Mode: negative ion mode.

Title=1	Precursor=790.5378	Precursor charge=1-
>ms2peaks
280.190; 14
301.218; 100 C20H29O2-
309.280; 68 C20H37O2-
327.840; 16
350.391; 15
472.927; 16
716.581; 40
Call: Composition C45H77NO8P-; not identified further. Class: Glycerophospholipids. Confidence 0.99. Elutes at 764 s. Energy setting: 30.

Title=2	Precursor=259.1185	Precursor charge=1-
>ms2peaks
57.035; 12 C3H5O-
59.014; 52 C2H3O2-
73.029; 12 C3H5O2- loss of C9H14O4
85.030; 3
87.009; 84 C3H3O3- loss of C9H16O3
87.045; 4 C4H7O2- loss of C8H12O4
95.050; 7 C6H7O- loss of C6H12O5
97.066; 9 C6H9O- loss of C6H10O5
99.045; 17 C5H7O2- loss of C7H12O4
101.024; 5 C4H5O3- loss of C8H14O3
111.081; 12 C7H11O- loss of C5H8O5
113.061; 10 C6H9O2- loss of C6H10O4
125.061; 3
127.040; 5 C6H7O3- loss of C6H12O3
127.076; 6 C7H11O2- loss of C5H8O4
143.036; 4 C6H7O4- loss of C6H12O2
143.071; 13 C7H11O3- loss of C5H8O3
145.050; 4 C6H9O4- loss of C6H10O2
153.092; 5 C9H13O2- loss of C3H6O4
155.072; 3
155.108; 3
199.098; 5 C10H15O4- loss of C2H4O2
201.078; 3
215.092; 4 C10H15O5- loss of C2H4O
241.108; 3
259.119; 100 C12H19O6- precursor
Call: Composition C12H19O6-; not identified further. Confidence 1.00. Elutes at 766 s. Energy setting: 30.

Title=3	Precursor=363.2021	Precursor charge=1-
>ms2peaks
51.014; 32
57.034; 35 C3H5O-
59.014; 100 C2H3O2-
83.041; 34
99.045; 43 C5H7O2-
113.061; 32 C6H9O2-
114.090; 28
126.862; 30
Call: Composition C17H31O8-; not identified further. Confidence 0.94. Elutes at 764 s. Energy setting: 30.

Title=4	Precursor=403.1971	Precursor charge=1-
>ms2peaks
53.975; 13
57.035; 16 C3H5O-
59.014; 100 C2H3O2-
63.946; 13
87.009; 16 C3H3O3-
97.066; 31 C6H9O-
Call: Composition C19H31O9-; not identified further. Confidence 1.00. Elutes at 764 s. Energy setting: 30.

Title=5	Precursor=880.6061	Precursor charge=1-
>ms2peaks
168.043; 5 C4H11NO4P-
224.069; 3
259.243; 7 C19H31-
295.264; 43 C19H35O2-
297.280; 5 C19H37O2-
301.217; 9 C20H29O2-
303.233; 100 C20H31O2-
304.236; 6
520.341; 9 C26H51NO7P-
806.570; 26 C46H81NO8P- loss of C3H6O2
807.573; 4
Call: PC 19:1_20:4, C47H84NO8P, [M+CH3COO]-; phosphatidylcholine by its class-specific fragments. Chain lengths come from the fragments; sn-positions and double-bond positions are open. Elutes at 763 s. Energy setting: 30.

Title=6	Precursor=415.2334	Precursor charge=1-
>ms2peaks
59.014; 100 C2H3O2-
62.023; 13
82.002; 13
87.009; 37 C3H3O3-
87.062; 13
143.072; 20 C7H11O3-
415.232; 17 C21H35O8- precursor
Call: Composition C21H35O8-; not identified further. Confidence 0.98. Elutes at 764 s. Energy setting: 30.

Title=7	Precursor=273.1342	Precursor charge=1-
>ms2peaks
59.014; 100 C2H3O2-
87.009; 51 C3H3O3- loss of C10H18O3
167.074; 17
169.088; 22 C9H13O3- loss of C4H8O3
213.077; 73 C10H13O5- loss of C3H8O
273.134; 76 C13H21O6- precursor
Call: Composition C13H21O6-; not identified further. Confidence 0.99. Elutes at 765 s. Energy setting: 30.

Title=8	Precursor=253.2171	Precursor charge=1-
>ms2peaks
96.116; 11
184.991; 10
209.155; 60 C13H21O2- loss of C3H8
253.217; 100 C16H29O2- precursor
Call: Composition C16H29O2-; not identified further. May be an in-source fragment. Confidence 0.98. Elutes at 765 s. Energy setting: 30.

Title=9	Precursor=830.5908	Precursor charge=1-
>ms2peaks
90.945; 3
168.043; 8 C4H11NO4P-
224.069; 4 C7H15NO5P-
253.217; 24 C16H29O2-
265.217; 37 C17H29O2-
267.233; 55 C17H31O2-
269.248; 18 C17H33O2-
279.233; 56 C18H31O2-
279.268; 5 C19H35O-
280.238; 5
281.209; 5
281.249; 100 C18H33O2-
282.251; 6
283.264; 18 C18H35O2-
295.265; 23 C19H35O2-
492.313; 5
756.555; 55 C42H79NO8P- loss of C3H6O2
757.558; 8
772.453; 3
Call: Fragments are those of a phosphatidylcholine. Mass fits PC 35:2, C43H82NO8P, as [M+CH3COO]-. Elutes at 763 s. Energy setting: 30.

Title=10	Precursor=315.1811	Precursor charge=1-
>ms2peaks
59.014; 100 C2H3O2-
87.009; 23 C3H3O3-
87.045; 16 C4H7O2-
207.002; 13
242.756; 12
255.192; 13
315.182; 30 C16H27O6- precursor
Call: Composition C16H27O6-; not identified further. Confidence 0.99. Elutes at 764 s. Energy setting: 30.

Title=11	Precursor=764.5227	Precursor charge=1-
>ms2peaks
140.012; 5 C2H7NO4P-
196.038; 3
281.249; 59 C18H33O2-
282.251; 3
305.249; 100 C20H33O2-
306.252; 6
478.293; 3
Call: Likely formula C43H76NO8P ([M-H]-, ion C43H75NO8P-). Confidence 0.98. Elutes at 764 s. Energy setting: 30.

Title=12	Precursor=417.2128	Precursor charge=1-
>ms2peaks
59.014; 100 C2H3O2-
87.009; 13 C3H3O3-
113.061; 12 C6H9O2-
160.205; 10
229.016; 12
278.814; 12
357.192; 16 C18H29O7- loss of C2H4O2
Call: Composition C20H33O9-; not identified further. Confidence 0.97. Elutes at 763 s. Energy setting: 30.

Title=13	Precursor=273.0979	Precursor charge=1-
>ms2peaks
57.034; 38 C3H5O-
59.014; 100 C2H3O2-
87.009; 59 C3H3O3- loss of C9H14O4
121.936; 27
213.077; 93 C10H13O5- loss of C2H4O2
273.098; 77 C12H17O7- precursor
Call: Composition C12H17O7-; not identified further. Confidence 0.99. Elutes at 763 s. Energy setting: 30.

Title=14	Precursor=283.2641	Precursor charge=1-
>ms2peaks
57.035; 1 C3H5O-
83.050; 1 C5H7O-
99.045; 1 C5H7O2- loss of C13H28
239.170; 1
239.197; 1
283.264; 100 C18H35O2- precursor
Call: Composition C18H35O2-; not identified further. Class: Fatty Acyls. May be an in-source fragment. Confidence 1.00. Elutes at 764 s. Energy setting: 30.

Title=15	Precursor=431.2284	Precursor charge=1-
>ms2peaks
59.014; 100 C2H3O2-
64.930; 24
73.030; 24 C3H5O2-
87.009; 62 C3H3O3-
134.072; 29
Call: Composition C21H35O9-; not identified further. Confidence 0.93. Elutes at 763 s. Energy setting: 30.

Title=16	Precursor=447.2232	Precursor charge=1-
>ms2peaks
59.014; 100 C2H3O2-
87.009; 44 C3H3O3-
173.943; 31
443.523; 30
Call: Composition C21H35O10-; not identified further. Confidence 0.91. Elutes at 765 s. Energy setting: 30.

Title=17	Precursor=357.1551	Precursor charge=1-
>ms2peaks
57.035; 29 C3H5O-
59.014; 100 C2H3O2-
87.009; 58 C3H3O3-
143.072; 41
301.213; 23
332.188; 25
Call: Composition C17H25O8-; not identified further. Confidence 0.96. Elutes at 764 s. Energy setting: 30.

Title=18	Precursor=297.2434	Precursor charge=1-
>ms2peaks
59.014; 4 C2H3O2-
75.887; 4
213.070; 3
253.182; 5 C15H25O3- loss of C3H8
297.243; 100 C18H33O3- precursor
Call: Composition C18H33O3-; not identified further. Confidence 0.97. Elutes at 763 s. Energy setting: 30.

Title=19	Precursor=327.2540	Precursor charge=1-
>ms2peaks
59.014; 42 C2H3O2-
290.814; 15
309.244; 22
327.256; 100 C19H35O4- precursor
Call: Composition C19H35O4-; not identified further. Confidence 0.99. Elutes at 765 s. Energy setting: 30.

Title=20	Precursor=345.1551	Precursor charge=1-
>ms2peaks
52.063; 12
57.035; 15 C3H5O-
59.014; 100 C2H3O2-
87.009; 17 C3H3O3-
97.066; 16 C6H9O-
113.061; 18 C6H9O2-
345.155; 33 C16H25O8- precursor
Call: Composition C16H25O8-; not identified further. Confidence 0.97. Elutes at 765 s. Energy setting: 30.

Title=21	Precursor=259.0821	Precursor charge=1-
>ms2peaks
59.014; 68 C2H3O2-
73.030; 18 C3H5O2- loss of C8H10O5
87.008; 100 C3H3O3- loss of C8H12O4
99.045; 28 C5H7O2- loss of C6H8O5
127.040; 18 C6H7O3- loss of C5H8O4
208.868; 17
Call: Composition C11H15O7-; not identified further. Confidence 0.99. Elutes at 766 s. Energy setting: 30.

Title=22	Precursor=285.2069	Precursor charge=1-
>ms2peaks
59.014; 55 C2H3O2-
267.194; 24
285.208; 100 C16H29O4- precursor
Call: Composition C16H29O4-; not identified further. Confidence 0.99. Elutes at 764 s. Energy setting: 30.

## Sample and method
Species: Caenorhabditis elegans
Mass spectrometer: Thermo Orbitrap ID-X Tribrid
Medium: NGM plates with OP50, 51 mM NaCl
Time: day 1 adult
Method: negative mode lipidomics, C18
Material: whole worms (day 1 adults)
Genotype: wild type
Sample: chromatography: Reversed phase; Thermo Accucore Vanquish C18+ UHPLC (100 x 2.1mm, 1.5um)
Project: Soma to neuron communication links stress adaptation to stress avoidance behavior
